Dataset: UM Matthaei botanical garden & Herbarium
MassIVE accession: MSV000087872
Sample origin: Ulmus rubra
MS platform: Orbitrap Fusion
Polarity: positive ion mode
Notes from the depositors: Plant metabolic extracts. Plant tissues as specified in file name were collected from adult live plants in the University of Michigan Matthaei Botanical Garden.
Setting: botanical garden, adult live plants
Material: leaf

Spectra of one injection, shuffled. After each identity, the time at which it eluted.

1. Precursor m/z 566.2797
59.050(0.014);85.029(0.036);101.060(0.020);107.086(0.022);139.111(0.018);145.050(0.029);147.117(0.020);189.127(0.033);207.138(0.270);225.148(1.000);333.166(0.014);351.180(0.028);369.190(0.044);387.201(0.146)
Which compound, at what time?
Ion C25H44NO13+, likely [M+NH4]+ of C25H40O13; structure open. Confidence 0.97. tR 4.35 min.
Peaks:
- m/z 207.138 C13H19O2+
- m/z 225.148 C13H21O3+
- m/z 369.190 C19H29O7+
- m/z 387.201 C19H31O8+

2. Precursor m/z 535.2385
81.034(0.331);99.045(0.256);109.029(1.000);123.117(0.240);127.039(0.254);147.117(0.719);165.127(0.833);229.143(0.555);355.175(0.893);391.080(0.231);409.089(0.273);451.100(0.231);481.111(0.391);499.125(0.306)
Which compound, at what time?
Composition C24H39O13+; not identified further. Confidence 0.99. tR 4.20 min.
Peaks:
- m/z 81.034 C5H5O+
- m/z 99.045 C5H7O2+
- m/z 109.029 C6H5O2+
- m/z 123.117 C9H15+
- m/z 127.039 C6H7O3+
- m/z 147.117 C11H15+
- m/z 165.127 C11H17O+
- m/z 229.143 C12H21O4+

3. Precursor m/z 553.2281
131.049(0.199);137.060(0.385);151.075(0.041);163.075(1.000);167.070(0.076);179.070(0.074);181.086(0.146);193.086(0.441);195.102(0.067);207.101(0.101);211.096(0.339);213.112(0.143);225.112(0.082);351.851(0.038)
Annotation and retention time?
Composition C27H37O12+; not identified further. Confidence 0.98. tR 4.32 min.
Peaks:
- m/z 131.049 C9H7O+
- m/z 137.060 C8H9O2+
- m/z 151.075 C9H11O2+
- m/z 163.075 C10H11O2+
- m/z 167.070 C9H11O3+
- m/z 179.070 C10H11O3+
- m/z 181.086 C10H13O3+
- m/z 193.086 C11H13O3+
- m/z 195.102 C11H15O3+
- m/z 207.101 C12H15O3+
- m/z 213.112 C11H17O4+
- m/z 225.112 C12H17O4+

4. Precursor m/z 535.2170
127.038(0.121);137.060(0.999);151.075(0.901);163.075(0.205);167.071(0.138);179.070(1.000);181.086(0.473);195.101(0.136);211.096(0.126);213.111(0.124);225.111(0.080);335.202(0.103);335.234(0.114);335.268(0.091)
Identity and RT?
Composition C27H35O11+; not identified further. Confidence 0.99. tR 4.31 min.
Peaks:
- m/z 127.038 C6H7O3+
- m/z 137.060 C8H9O2+
- m/z 151.075 C9H11O2+
- m/z 163.075 C10H11O2+
- m/z 167.071 C9H11O3+
- m/z 179.070 C10H11O3+
- m/z 181.086 C10H13O3+
- m/z 195.101 C11H15O3+
- m/z 335.202 C23H27O2+

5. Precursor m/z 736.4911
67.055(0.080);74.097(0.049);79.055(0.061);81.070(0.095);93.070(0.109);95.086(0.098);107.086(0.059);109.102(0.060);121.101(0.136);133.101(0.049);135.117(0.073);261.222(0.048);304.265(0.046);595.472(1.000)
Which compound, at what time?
phosphatidylethanolamine; PE 36:6; C41H70NO8P; [M+H]+. tR 7.82 min.
Peaks:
- m/z 67.055 C5H7+
- m/z 74.097 C4H12N+
- m/z 79.055 C6H7+
- m/z 81.070 C6H9+
- m/z 93.070 C7H9+
- m/z 95.086 C7H11+
- m/z 107.086 C8H11+
- m/z 109.102 C8H13+
- m/z 121.101 C9H13+
- m/z 133.101 C10H13+
- m/z 135.117 C10H15+
- m/z 261.222 C18H29O+
- m/z 304.265 C20H34NO+

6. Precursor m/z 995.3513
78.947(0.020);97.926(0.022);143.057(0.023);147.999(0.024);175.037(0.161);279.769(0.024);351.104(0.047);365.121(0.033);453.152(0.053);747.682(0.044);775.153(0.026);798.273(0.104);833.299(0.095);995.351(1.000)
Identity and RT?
Ion C48H60NaO21+, likely [M+Na]+ of C48H60O21; structure open. Likely class: Lignan glycosides. Confidence 0.92. tR 5.09 min.
Candidates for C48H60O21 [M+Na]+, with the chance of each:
- COc1cc(C(O)C(CO)Oc2c(OC)cc(C3OCC4C(c5cc(OC)c(OC(CO)C(O)c6ccc(OC7OC(CO)C(O)C(O)C7O)c(OC)c6)c(OC)c5)OCC34)cc2OC)ccc1O (in silico), p=0.08
- COc1cc(C(O)C(CO)Oc2c(OC)cc(C3CC4OC(c5cc(OC)c(OC(CO)C(O)c6ccc(OC7OC(CO)C(O)C(O)C7O)c(OC)c6)c(OC)c5)CC4O3)cc2OC)ccc1O (in silico), p=0.06
- something else, p=0.86
Peaks:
- m/z 175.037 C8H8NaO3+
- m/z 365.121 C16H22NaO8+
- m/z 453.152 C23H26NaO8+
- m/z 833.299 C42H50NaO16+
- m/z 995.351 C48H60NaO21+ (precursor)

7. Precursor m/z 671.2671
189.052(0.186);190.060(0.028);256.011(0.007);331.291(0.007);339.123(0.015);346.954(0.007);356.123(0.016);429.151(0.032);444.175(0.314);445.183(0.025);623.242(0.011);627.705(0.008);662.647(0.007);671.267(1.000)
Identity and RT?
Ion C33H44NaO13+, likely [M+Na]+ of C33H44O13; structure open. Confidence 0.92. tR 5.16 min.
Peaks:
- m/z 189.052 C9H10NaO3+
- m/z 339.123 C20H19O5+
- m/z 444.175 C22H29NaO8+•
- m/z 671.267 C33H44NaO13+ (precursor)

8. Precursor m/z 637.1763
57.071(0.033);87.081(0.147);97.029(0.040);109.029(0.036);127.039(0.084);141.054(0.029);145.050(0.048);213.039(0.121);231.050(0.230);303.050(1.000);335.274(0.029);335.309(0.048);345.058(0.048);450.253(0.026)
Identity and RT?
Ion C29H33O16+, likely [M+H]+ of C29H32O16; structure open. Likely class: Flavonoids. Confidence 0.94. tR 5.41 min.
Peaks:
- m/z 87.081 C5H11O+
- m/z 97.029 C5H5O2+
- m/z 127.039 C6H7O3+
- m/z 145.050 C6H9O4+
- m/z 231.050 C9H11O7+
- m/z 303.050 C15H11O7+

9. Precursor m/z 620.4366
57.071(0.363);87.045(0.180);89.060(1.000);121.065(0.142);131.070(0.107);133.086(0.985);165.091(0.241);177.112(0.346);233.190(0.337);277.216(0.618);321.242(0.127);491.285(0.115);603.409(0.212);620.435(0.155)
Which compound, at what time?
Ion C32H62NO10+, likely [M+NH4]+ of C32H58O10; structure open. Confidence 1.00. tR 8.18 min.
Candidates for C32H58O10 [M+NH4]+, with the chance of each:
- Igepal CA, CC(C)(C)CC(C)(C)c1ccc(OCCOCCOCCOCCOCCOCCOCCOCCOCCO)cc1, p=0.48
- CCCCCCCCc1ccc(OCCOCCOCCOCCOCCOCCOCCOCCOCCO)cc1, p=0.10
- something else, p=0.42
Peaks:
- m/z 57.071 C4H9+
- m/z 87.045 C4H7O2+
- m/z 89.060 C4H9O2+
- m/z 121.065 C8H9O+
- m/z 131.070 C6H11O3+
- m/z 133.086 C6H13O3+
- m/z 165.091 C10H13O2+
- m/z 177.112 C8H17O4+
- m/z 233.190 C16H25O+
- m/z 321.242 C20H33O3+
- m/z 491.285 C24H43O10+
- m/z 620.435 C32H62NO10+ (precursor)
